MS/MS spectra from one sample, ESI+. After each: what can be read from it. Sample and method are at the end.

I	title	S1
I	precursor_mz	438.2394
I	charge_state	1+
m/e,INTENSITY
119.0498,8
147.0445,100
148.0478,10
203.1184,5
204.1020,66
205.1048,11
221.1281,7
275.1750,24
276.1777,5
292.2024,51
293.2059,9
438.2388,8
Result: Dicoumaroyl Spermidine, C25H31N3O4, [M+H]+, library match (level 2). SMILES O=C(C=Cc1ccc(O)cc1)NCCCCNCCCNC(=O)C=Cc1ccc(O)cc1. Compound class: Benzenoids > Benzene and substituted derivatives. It comes off at 223 s.
Assigned peaks: 438.2388: C25H32N3O4+ precursor | 292.2024: C16H26N3O2+ | 204.1020: C12H14NO2+ from *CCCNC(=O)C=Cc1ccc(O)cc1 | 203.1184: C12H15N2O+ | 147.0445: C9H7O2+ coumaroyl acylium | 119.0498: C8H7O+ from *C=Cc1ccc(O)cc1

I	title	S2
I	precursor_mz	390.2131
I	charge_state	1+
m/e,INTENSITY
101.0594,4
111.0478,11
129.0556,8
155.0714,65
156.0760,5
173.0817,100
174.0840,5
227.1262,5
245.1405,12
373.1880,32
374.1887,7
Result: Ion C18H32NO8+, likely [M+NH4]+ of C18H28O8; structure open. Class: Carboxylic acids and derivatives. It comes off at 339 s.
Assigned peaks: 373.1880: C18H29O8+ (loss of NH3) | 173.0817: C8H13O4+ | 155.0714: C8H11O3+ | 129.0556: C6H9O3+ | 101.0594: C5H9O2+
Candidates for C18H28O8 [M+NH4]+, with the chance of each: O=C1CCCCC(=O)OCCOC(=O)CCCCC(=O)OCCCCO1 (in silico) (0.11) | none of these (0.89)

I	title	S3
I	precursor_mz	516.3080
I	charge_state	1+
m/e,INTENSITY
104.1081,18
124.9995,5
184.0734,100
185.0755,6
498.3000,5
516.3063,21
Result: Lipid: LPC 18:4 (C26H46NO7P, [M+H]+). The chain is known only by its carbons and double bonds. It comes off at 376 s.
Assigned peaks: 516.3063: C26H47NO7P+ precursor | 498.3000: C26H45NO6P+ (loss of H2O) | 184.0734: C5H15NO4P+ | 124.9995: C2H6O4P+ | 104.1081: C5H14NO+

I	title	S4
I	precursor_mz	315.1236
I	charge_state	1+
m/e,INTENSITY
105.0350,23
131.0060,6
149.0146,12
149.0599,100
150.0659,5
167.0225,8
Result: [M+H]+ of C18H18O5: Diethylene glycol dibenzoate, O=C(OCCOCCOC(=O)c1ccccc1)c1ccccc1, or an isomer much like it. It comes off at 6 s.
Assigned peaks: 149.0599: C9H9O2+
Candidates for C18H18O5 [M+H]+, with the chance of each: Diethylene glycol dibenzoate, O=C(OCCOCCOC(=O)c1ccccc1)c1ccccc1 (0.41) | none of these (0.59)

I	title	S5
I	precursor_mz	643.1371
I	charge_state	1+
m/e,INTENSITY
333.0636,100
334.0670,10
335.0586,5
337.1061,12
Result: Ion formula C24H28N8NaO8S2+; adduct and structure open. It comes off at 263 s.

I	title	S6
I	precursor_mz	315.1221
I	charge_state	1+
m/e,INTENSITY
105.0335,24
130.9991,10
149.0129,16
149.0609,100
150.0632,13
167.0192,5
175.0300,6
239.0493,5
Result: [M+H]+ of C18H18O5: Diethylene glycol dibenzoate, O=C(OCCOCCOC(=O)c1ccccc1)c1ccccc1, or an isomer much like it. It comes off at 71 s.
Assigned peaks: 149.0609: C9H9O2+ | 130.9991: C4H3O5+ | 105.0335: C7H5O+
Candidates for C18H18O5 [M+H]+, with the chance of each: Diethylene glycol dibenzoate, O=C(OCCOCCOC(=O)c1ccccc1)c1ccccc1 (0.41) | none of these (0.59)

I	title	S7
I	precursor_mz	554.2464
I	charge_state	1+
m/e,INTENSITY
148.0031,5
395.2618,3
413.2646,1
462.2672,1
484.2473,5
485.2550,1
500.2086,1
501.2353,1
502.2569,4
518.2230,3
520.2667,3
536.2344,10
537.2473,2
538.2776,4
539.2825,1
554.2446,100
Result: Best formula C27H33FN7O3P as [M+H]+; not identified further. It comes off at 296 s.
Assigned peaks: 554.2446: C27H34FN7O3P+ precursor | 518.2230: C27H31N6O3P+• | 395.2618: C24H32FN4+

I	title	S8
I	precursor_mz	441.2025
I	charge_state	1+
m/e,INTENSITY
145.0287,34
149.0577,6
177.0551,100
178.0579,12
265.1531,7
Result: Formula C24H28N2O6, ion [M+H]+. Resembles Diferuloyl putrescine (COc1cc(C=CC(=O)NCCCCNC(=O)C=Cc2ccc(O)c(OC)c2)ccc1O) but not peak for peak; possibly an isomer. Belongs to Phenols. It comes off at 273 s.
Assigned peaks: 177.0551: C10H9O3+ | 145.0287: C9H5O2+

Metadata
Source given for the study: food metagenome
MS platform: maXis
Material: Crab_cooked_NS_as_to_cooking_method
Method: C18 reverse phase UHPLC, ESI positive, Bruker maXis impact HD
Extract: ethanol-water (19:1)
Setting: solid material, frozen
Project: GFOP - Food - Beverage - Data set 1
Tags: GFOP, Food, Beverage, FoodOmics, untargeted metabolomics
